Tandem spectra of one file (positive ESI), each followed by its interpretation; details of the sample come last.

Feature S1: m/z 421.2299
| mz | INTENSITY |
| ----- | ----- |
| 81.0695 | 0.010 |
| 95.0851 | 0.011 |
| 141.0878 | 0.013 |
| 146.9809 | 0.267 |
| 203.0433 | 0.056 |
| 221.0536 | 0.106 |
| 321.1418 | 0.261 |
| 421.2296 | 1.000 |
Likely formula C18H39O7P ([M+Na]+, ion C18H39NaO7P+). Likely class: Organic phosphoric acids and derivatives. Confidence 1.00. It comes off at 603 s.
Ranked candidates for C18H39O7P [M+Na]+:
  Tri(butoxyethyl)phosphate, CCCCOCCOP(=O)(OCCOCCCC)OCCOCCCC 0.17
  something else 0.83
Annotated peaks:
  421.2296 precursor
  321.1418 C12H27NaO6P+
  221.0536 C6H15NaO5P+
  203.0433 C6H13NaO4P+
  146.9809 C2H5NaO4P+
  141.0878 C6H14NaO2+
  95.0851 C7H11+

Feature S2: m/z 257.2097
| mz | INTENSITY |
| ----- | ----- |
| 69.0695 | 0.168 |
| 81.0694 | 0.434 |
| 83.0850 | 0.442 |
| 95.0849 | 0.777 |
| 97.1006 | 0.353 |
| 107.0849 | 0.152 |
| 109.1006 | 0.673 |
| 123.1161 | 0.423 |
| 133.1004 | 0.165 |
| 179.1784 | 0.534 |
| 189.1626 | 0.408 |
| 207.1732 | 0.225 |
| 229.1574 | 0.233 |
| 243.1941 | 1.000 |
The ion is C15H29O3+. Confidence 1.00. It comes off at 603 s.
Annotated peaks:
  243.1941 C14H27O3+ (CH2 lost)
  207.1732 C14H23O+ (CH6O2 lost)
  189.1626 C14H21+ (CH8O3 lost)
  179.1784 C13H23+ (C2H6O3 lost)
  133.1004 C10H13+
  123.1161 C9H15+
  109.1006 C8H13+
  107.0849 C8H11+
  97.1006 C7H13+
  95.0849 C7H11+
  83.0850 C6H11+
  81.0694 C6H9+
  69.0695 C5H9+

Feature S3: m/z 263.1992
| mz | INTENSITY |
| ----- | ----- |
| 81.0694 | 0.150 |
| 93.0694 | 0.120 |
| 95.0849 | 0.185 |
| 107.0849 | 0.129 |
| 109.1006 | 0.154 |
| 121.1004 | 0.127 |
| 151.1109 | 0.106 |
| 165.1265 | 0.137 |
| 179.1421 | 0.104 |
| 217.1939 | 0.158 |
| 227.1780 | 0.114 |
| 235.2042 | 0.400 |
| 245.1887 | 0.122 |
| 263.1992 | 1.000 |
The ion is C17H27O2+. Confidence 1.00. It comes off at 610 s.
Annotated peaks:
  263.1992 precursor
  245.1887 C17H25O+ (H2O lost)
  235.2042 C16H27O+ (CO lost)
  227.1780 C17H23+ (2 H2O lost)
  217.1939 C16H25+ (CH2O2 lost)
  179.1421 C12H19O+ (C5H8O lost)
  165.1265 C11H17O+ (C6H10O lost)
  151.1109 C10H15O+
  121.1004 C9H13+
  109.1006 C8H13+
  107.0849 C8H11+
  95.0849 C7H11+
  93.0694 C7H9+
  81.0694 C6H9+

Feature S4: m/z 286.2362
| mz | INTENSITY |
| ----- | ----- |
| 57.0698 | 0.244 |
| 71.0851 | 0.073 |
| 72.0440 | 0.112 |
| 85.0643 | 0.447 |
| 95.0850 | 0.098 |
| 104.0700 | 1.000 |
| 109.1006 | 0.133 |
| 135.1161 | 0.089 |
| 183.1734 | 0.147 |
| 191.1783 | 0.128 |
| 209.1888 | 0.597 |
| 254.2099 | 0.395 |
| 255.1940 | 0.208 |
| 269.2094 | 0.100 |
The ion is C16H32NO3+. Likely class: Carboxylic acids and derivatives. Confidence 1.00. It comes off at 603 s.
Annotated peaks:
  269.2094 C16H29O3+ (NH3 lost)
  255.1940 C15H27O3+ (CH5N lost)
  254.2099 C15H28NO2+ (CH4O lost)
  209.1888 C14H25O+ (C2H7NO2 lost)
  191.1783 C14H23+ (C2H9NO3 lost)
  183.1734 C12H23O+
  135.1161 C10H15+
  109.1006 C8H13+
  104.0700 C4H10NO2+
  95.0850 C7H11+
  85.0643 C5H9O+
  72.0440 C3H6NO+
  71.0851 C5H11+
  57.0698 C4H9+

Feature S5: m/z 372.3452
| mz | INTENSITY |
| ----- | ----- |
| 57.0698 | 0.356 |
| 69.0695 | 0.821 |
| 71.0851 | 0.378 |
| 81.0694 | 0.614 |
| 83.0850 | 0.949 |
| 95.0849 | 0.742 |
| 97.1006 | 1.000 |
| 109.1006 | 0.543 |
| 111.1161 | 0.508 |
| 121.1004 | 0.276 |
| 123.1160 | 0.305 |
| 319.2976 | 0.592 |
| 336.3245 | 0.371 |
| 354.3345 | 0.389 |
Level 3: related to FA 22:1 amide, with +H2O2 (+34.0055 Da). 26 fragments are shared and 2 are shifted. That gives C22H45NO3 ([M+H]+). The formula is firmer than the structure. It comes off at 601 s.
Annotated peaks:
  123.1160 C9H15+
  121.1004 C9H13+
  111.1161 C8H15+
  109.1006 C8H13+
  97.1006 C7H13+
  95.0849 C7H11+
  83.0850 C6H11+
  81.0694 C6H9+
  71.0851 C5H11+
  69.0695 C5H9+
  57.0698 C4H9+

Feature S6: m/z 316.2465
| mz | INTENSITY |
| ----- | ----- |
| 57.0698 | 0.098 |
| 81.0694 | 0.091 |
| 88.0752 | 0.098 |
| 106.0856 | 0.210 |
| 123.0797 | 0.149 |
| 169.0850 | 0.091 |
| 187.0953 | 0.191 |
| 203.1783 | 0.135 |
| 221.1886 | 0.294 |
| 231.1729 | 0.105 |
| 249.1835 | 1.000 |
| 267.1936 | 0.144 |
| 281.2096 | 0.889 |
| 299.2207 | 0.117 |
The ion is C17H34NO4+. Confidence 1.00. It comes off at 609 s.
Annotated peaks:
  299.2207 C17H31O4+ (NH3 lost)
  281.2096 C17H29O3+ (H2O + NH3 lost)
  267.1936 C16H27O3+ (CH7NO lost)
  249.1835 C16H25O2+ (CH9NO2 lost)
  231.1729 C16H23O+ (CH11NO3 lost)
  221.1886 C15H25O+ (C2H9NO3 lost)
  203.1783 C15H23+
  187.0953 C9H15O4+
  169.0850 C9H13O3+
  123.0797 C8H11O+
  81.0694 C6H9+
  57.0698 C4H9+

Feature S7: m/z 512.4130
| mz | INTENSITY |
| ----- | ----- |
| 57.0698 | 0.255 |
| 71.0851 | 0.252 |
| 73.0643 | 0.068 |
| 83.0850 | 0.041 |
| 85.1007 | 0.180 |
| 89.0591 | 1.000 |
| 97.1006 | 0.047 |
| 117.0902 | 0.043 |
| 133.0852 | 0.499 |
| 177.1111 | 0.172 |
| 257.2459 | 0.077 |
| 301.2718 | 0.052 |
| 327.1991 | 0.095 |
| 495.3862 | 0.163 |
The ion is C26H58NO8+. Confidence 1.00. It comes off at 602 s.
Annotated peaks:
  495.3862 C26H55O8+ (NH3 lost)
  327.1991 C14H31O8+
  257.2459 C16H33O2+
  177.1111 C8H17O4+
  133.0852 C6H13O3+
  117.0902 C6H13O2+
  97.1006 C7H13+
  89.0591 C4H9O2+
  85.1007 C6H13+
  83.0850 C6H11+
  73.0643 C4H9O+
  71.0851 C5H11+
  57.0698 C4H9+

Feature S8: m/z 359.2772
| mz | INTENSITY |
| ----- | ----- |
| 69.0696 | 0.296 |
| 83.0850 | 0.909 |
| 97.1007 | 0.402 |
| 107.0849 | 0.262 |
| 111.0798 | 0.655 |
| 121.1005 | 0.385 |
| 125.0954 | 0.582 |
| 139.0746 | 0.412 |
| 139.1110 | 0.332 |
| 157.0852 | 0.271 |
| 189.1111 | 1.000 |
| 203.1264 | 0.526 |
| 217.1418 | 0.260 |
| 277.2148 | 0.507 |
The ion is C20H39O5+. This ion alone may not settle the call. Confidence 0.98. It comes off at 609 s.
Annotated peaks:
  277.2148 C18H29O2+ (C2H10O3 lost)
  217.1418 C11H21O4+
  203.1264 C10H19O4+
  189.1111 C9H17O4+
  157.0852 C8H13O3+
  139.1110 C9H15O+
  139.0746 C8H11O2+
  125.0954 C8H13O+
  121.1005 C9H13+
  111.0798 C7H11O+
  107.0849 C8H11+
  97.1007 C7H13+
  83.0850 C6H11+
  69.0696 C5H9+

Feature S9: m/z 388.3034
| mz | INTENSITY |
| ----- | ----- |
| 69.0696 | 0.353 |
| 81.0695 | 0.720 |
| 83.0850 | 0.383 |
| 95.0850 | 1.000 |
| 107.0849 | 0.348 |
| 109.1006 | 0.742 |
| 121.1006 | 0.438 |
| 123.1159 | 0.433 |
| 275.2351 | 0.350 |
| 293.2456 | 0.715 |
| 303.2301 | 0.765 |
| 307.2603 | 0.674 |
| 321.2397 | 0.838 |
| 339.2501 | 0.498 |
Likely formula C21H38O5 ([M+NH4]+, ion C21H42NO5+). Confidence 0.97. It comes off at 608 s.
Annotated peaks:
  321.2397 C20H33O3+ (CH9NO2 lost)
  303.2301 C20H31O2+ (CH11NO3 lost)
  293.2456 C19H33O2+ (C2H9NO3 lost)
  275.2351 C19H31O+
  123.1159 C9H15+
  121.1006 C9H13+
  109.1006 C8H13+
  107.0849 C8H11+
  95.0850 C7H11+
  83.0850 C6H11+
  81.0695 C6H9+
  69.0696 C5H9+

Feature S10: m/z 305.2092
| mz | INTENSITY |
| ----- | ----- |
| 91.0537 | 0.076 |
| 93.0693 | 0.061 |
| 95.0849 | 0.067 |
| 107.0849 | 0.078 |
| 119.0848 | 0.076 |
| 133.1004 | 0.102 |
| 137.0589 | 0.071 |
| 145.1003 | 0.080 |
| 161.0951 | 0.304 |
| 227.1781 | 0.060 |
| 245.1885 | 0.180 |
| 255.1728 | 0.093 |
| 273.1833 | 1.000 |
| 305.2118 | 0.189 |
The ion is C19H29O3+. Confidence 1.00. It comes off at 606 s.
Annotated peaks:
  305.2118 precursor
  273.1833 C18H25O2+ (CH4O lost)
  255.1728 C18H23O+ (CH6O2 lost)
  245.1885 C17H25O+ (C2H4O2 lost)
  227.1781 C17H23+ (C2H6O3 lost)
  161.0951 C11H13O+
  145.1003 C11H13+
  137.0589 C8H9O2+
  133.1004 C10H13+
  119.0848 C9H11+
  107.0849 C8H11+
  95.0849 C7H11+
  93.0693 C7H9+
  91.0537 C7H7+

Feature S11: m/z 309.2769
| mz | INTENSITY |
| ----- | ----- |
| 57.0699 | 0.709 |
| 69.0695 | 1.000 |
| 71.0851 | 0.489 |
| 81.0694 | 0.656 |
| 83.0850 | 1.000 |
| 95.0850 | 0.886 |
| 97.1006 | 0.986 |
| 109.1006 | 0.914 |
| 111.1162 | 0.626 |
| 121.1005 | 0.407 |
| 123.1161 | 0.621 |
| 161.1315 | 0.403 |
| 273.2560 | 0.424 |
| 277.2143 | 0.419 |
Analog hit: FA 18:2 | [M+H]+ | delta +28.0313 | +C2H4. (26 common, 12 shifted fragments) Ion C20H37O2+, neutral C20H36O2. Likely change: C2H4 more (chain two carbons longer, or two methyls). The formula is firmer than the structure. It comes off at 606 s.
Annotated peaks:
  273.2560 C20H33+ (2 H2O lost)
  161.1315 C12H17+
  123.1161 C9H15+
  121.1005 C9H13+
  111.1162 C8H15+
  109.1006 C8H13+
  97.1006 C7H13+
  95.0850 C7H11+
  83.0850 C6H11+
  81.0694 C6H9+
  71.0851 C5H11+
  69.0695 C5H9+
  57.0699 C4H9+

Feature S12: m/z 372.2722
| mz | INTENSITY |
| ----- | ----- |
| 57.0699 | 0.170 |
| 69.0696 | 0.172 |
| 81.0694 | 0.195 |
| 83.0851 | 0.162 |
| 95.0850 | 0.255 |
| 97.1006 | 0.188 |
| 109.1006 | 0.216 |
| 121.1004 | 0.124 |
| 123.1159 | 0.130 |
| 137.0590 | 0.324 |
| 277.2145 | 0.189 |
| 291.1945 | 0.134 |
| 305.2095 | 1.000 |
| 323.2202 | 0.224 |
Likely formula C20H34O5 ([M+NH4]+, ion C20H38NO5+). Confidence 0.99. It comes off at 606 s.
Annotated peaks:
  323.2202 C19H31O4+ (CH7NO lost)
  305.2095 C19H29O3+ (CH9NO2 lost)
  291.1945 C18H27O3+ (C2H11NO2 lost)
  277.2145 C18H29O2+ (C2H9NO3 lost)
  137.0590 C8H9O2+
  123.1159 C9H15+
  121.1004 C9H13+
  109.1006 C8H13+
  97.1006 C7H13+
  95.0850 C7H11+
  83.0851 C6H11+
  81.0694 C6H9+
  69.0696 C5H9+
  57.0699 C4H9+

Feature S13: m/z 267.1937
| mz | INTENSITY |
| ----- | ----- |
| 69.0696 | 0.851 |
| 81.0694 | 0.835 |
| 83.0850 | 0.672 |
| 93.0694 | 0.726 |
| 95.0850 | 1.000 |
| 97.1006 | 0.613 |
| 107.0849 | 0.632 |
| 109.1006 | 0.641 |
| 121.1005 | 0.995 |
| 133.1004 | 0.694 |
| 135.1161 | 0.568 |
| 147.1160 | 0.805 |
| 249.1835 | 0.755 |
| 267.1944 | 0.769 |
The ion is C16H27O3+. May be an in-source fragment. Confidence 0.99. It comes off at 604 s.
Annotated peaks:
  267.1944 precursor
  249.1835 C16H25O2+ (H2O lost)
  147.1160 C11H15+
  135.1161 C10H15+
  133.1004 C10H13+
  121.1005 C9H13+
  109.1006 C8H13+
  107.0849 C8H11+
  97.1006 C7H13+
  95.0850 C7H11+
  93.0694 C7H9+
  83.0850 C6H11+
  81.0694 C6H9+
  69.0696 C5H9+

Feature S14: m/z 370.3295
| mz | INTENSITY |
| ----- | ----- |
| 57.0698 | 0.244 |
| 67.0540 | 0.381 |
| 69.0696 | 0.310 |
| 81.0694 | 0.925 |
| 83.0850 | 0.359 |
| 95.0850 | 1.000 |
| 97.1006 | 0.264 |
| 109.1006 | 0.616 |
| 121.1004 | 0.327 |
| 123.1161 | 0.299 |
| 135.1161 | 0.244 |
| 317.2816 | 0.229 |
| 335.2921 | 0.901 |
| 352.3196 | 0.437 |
Likely formula C22H43NO3 ([M+H]+, ion C22H44NO3+). Confidence 0.80. It comes off at 608 s.
Annotated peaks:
  352.3196 C22H42NO2+ (H2O lost)
  335.2921 C22H39O2+ (H2O + NH3 lost)
  317.2816 C22H37O+ (2 H2O + NH3 lost)
  135.1161 C10H15+
  123.1161 C9H15+
  121.1004 C9H13+
  109.1006 C8H13+
  97.1006 C7H13+
  95.0850 C7H11+
  83.0850 C6H11+
  81.0694 C6H9+
  69.0696 C5H9+
  67.0540 C5H7+
  57.0698 C4H9+

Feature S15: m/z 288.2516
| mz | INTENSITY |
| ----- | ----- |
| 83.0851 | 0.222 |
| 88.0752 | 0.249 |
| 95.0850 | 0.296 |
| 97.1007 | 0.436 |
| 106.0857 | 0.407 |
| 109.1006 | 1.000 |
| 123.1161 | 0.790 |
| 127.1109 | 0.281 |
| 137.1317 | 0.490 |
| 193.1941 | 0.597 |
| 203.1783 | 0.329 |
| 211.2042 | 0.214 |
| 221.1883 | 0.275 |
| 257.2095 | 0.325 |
The ion is C16H34NO3+. Confidence 1.00. It comes off at 607 s.
Annotated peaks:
  257.2095 C15H29O3+ (CH5N lost)
  221.1883 C15H25O+ (CH9NO2 lost)
  211.2042 C14H27O+ (C2H7NO2 lost)
  203.1783 C15H23+ (CH11NO3 lost)
  193.1941 C14H25+ (C2H9NO3 lost)
  137.1317 C10H17+
  127.1109 C8H15O+
  123.1161 C9H15+
  109.1006 C8H13+
  97.1007 C7H13+
  95.0850 C7H11+
  83.0851 C6H11+

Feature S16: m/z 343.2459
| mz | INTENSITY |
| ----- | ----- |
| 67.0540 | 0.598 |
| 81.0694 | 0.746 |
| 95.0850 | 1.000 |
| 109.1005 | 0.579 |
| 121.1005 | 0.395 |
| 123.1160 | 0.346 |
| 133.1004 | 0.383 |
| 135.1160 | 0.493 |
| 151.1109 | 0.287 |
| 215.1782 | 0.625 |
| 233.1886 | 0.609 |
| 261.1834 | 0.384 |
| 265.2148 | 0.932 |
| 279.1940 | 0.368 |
Level 3: related to the [M+H]+ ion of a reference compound, O=C(O)CCCCCCCCCCC(=O)CCCCC(=O)O, with +C2H4 (+28.0313 Da). (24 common, 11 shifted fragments) That gives C19H34O5 ([M+H]+). Treat the relationship as a lead only. It comes off at 608 s.
Annotated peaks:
  279.1940 C17H27O3+ (C2H8O2 lost)
  261.1834 C17H25O2+ (C2H10O3 lost)
  233.1886 C16H25O+
  215.1782 C16H23+
  151.1109 C10H15O+
  135.1160 C10H15+
  133.1004 C10H13+
  123.1160 C9H15+
  121.1005 C9H13+
  109.1005 C8H13+
  95.0850 C7H11+
  81.0694 C6H9+
  67.0540 C5H7+

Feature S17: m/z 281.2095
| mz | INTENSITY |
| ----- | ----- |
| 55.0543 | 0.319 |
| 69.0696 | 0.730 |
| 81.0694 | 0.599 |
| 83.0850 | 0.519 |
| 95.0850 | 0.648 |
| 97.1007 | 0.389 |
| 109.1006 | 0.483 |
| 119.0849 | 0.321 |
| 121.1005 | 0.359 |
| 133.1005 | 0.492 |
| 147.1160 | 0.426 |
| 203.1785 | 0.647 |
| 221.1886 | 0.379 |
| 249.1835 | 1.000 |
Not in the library, but it fragments like Methyl jasmonate (CCC=CCC1C(=O)CCC1CC(=O)OC) offset by +56.0626 = +C4H8. (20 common, 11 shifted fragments) Formula C17H28O3, [M+H]+. The formula is firmer than the structure. It comes off at 602 s.
Annotated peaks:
  249.1835 C16H25O2+ (CH4O lost)
  221.1886 C15H25O+ (C2H4O2 lost)
  203.1785 C15H23+ (C2H6O3 lost)
  147.1160 C11H15+
  133.1005 C10H13+
  121.1005 C9H13+
  119.0849 C9H11+
  109.1006 C8H13+
  95.0850 C7H11+
  83.0850 C6H11+
  81.0694 C6H9+
  69.0696 C5H9+
  55.0543 C4H7+

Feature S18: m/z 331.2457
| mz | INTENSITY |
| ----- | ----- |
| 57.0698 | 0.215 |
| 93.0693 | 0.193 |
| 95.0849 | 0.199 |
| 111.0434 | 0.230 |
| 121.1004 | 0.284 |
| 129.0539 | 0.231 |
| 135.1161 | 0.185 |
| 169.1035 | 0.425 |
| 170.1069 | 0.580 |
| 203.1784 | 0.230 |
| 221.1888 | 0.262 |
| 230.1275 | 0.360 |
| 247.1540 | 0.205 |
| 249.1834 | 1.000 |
Likely formula C18H34O5 ([M+H]+, ion C18H35O5+). Confidence 0.98. It comes off at 603 s.
Annotated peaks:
  249.1834 C16H25O2+ (C2H10O3 lost)
  221.1888 C15H25O+
  203.1784 C15H23+
  135.1161 C10H15+
  129.0539 C6H9O3+
  121.1004 C9H13+
  111.0434 C6H7O2+
  95.0849 C7H11+
  93.0693 C7H9+
  57.0698 C4H9+

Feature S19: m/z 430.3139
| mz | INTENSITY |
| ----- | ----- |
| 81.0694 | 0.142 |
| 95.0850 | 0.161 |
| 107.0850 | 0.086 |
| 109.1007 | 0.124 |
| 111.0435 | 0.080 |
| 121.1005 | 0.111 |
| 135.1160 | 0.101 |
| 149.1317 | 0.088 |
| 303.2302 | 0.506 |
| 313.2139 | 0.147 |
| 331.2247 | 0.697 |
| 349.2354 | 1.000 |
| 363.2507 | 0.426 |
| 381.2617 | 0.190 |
Likely formula C23H40O6 ([M+NH4]+, ion C23H44NO6+). Confidence 0.99. It comes off at 608 s.
Annotated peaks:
  381.2617 C22H37O5+ (CH7NO lost)
  363.2507 C22H35O4+ (CH9NO2 lost)
  349.2354 C21H33O4+ (C2H11NO2 lost)
  331.2247 C21H31O3+ (C2H13NO3 lost)
  313.2139 C21H29O2+
  303.2302 C20H31O2+
  149.1317 C11H17+
  135.1160 C10H15+
  121.1005 C9H13+
  111.0435 C6H7O2+
  109.1007 C8H13+
  107.0850 C8H11+
  95.0850 C7H11+
  81.0694 C6H9+

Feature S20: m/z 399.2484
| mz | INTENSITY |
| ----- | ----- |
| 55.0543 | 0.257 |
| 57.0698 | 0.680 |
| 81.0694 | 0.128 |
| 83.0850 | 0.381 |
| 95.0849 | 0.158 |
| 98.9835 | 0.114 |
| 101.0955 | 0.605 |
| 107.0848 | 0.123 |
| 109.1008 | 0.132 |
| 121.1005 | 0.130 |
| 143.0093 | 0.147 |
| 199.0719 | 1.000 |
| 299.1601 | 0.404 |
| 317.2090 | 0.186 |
[M+H]+ of C18H39O7P: Tri(butoxyethyl)phosphate, CCCCOCCOP(=O)(OCCOCCCC)OCCOCCCC. Likely class: Organic phosphoric acids and derivatives. Confidence 0.91. It comes off at 607 s.
Ranked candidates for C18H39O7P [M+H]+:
  Tri(butoxyethyl)phosphate, CCCCOCCOP(=O)(OCCOCCCC)OCCOCCCC 0.91
  something else 0.09
Annotated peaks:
  299.1601 C12H28O6P+ from *OP(=O)(OCCOCCCC)OCCOCCCC
  199.0719 C6H16O5P+
  143.0093 C2H8O5P+
  121.1005 C9H13+
  109.1008 C8H13+
  107.0848 C8H11+
  101.0955 C6H13O+ from *CCOCCCC
  98.9835 H4O4P+
  95.0849 C7H11+
  83.0850 C6H11+
  81.0694 C6H9+
  57.0698 C4H9+ from *CCCC
  55.0543 C4H7+

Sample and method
Source given for the study: environmental samples
Method: laboratory 30
Material: algae extract 5% in marine DOM
Extract: PPL solid-phase extraction
Title: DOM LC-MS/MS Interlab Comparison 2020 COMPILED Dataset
